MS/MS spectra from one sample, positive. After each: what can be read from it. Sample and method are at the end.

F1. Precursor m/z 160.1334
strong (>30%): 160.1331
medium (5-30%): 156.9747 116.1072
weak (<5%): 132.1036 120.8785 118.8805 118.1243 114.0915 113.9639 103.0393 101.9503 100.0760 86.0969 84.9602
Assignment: Composition C8H18NO2+; not identified further. Confidence 0.91. tR 19 s.
Peak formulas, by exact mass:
  m/z 86.0969 C5H12N+ (loss of C3H6O2)
  m/z 100.0760 C5H10NO+ (loss of C3H8O)
  m/z 114.0915 C6H12NO+ (loss of C2H6O)
  m/z 116.1072 C6H14NO+ (loss of C2H4O)
  m/z 118.1243 C6H16NO+ (loss of C2H2O)
  m/z 132.1036 C6H14NO2+ (loss of C2H4)
  m/z 160.1331 precursor

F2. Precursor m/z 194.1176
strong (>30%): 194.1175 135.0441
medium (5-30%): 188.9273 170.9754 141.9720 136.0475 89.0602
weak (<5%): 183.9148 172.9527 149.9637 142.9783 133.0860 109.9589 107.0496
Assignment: Composition C11H16NO2+; not identified further. Confidence 0.99. tR 11 s.
Peak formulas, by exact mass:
  m/z 107.0496 C7H7O+ (loss of C4H9NO)
  m/z 135.0441 C8H7O2+ (loss of C3H9N)
  m/z 194.1175 precursor

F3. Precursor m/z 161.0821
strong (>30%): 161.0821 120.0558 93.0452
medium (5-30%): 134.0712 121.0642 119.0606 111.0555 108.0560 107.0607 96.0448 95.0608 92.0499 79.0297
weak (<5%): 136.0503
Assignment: Composition C8H9N4+; not identified further. Confidence 1.00. tR 3 s.
Peak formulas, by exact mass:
  m/z 79.0297 C4H3N2+ (loss of C4H6N2)
  m/z 92.0499 C6H6N+ (loss of C2H3N3)
  m/z 93.0452 C5H5N2+ (loss of C3H4N2)
  m/z 95.0608 C5H7N2+ (loss of C3H2N2)
  m/z 107.0607 C6H7N2+ (loss of C2H2N2)
  m/z 108.0560 C5H6N3+ (loss of C3H3N)
  m/z 119.0606 C7H7N2+ (loss of CH2N2)
  m/z 120.0558 C6H6N3+ (loss of C2H3N)
  m/z 134.0712 C7H8N3+ (loss of HCN)
  m/z 161.0821 precursor

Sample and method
Organism: Homo sapiens
Acquired on: Q Exactive
Study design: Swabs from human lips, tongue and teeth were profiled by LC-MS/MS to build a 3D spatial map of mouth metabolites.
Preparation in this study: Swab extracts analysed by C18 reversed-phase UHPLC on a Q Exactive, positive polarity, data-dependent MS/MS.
Material: mouth swab
Method: C18 RP-UHPLC, Q Exactive, positive mode
Data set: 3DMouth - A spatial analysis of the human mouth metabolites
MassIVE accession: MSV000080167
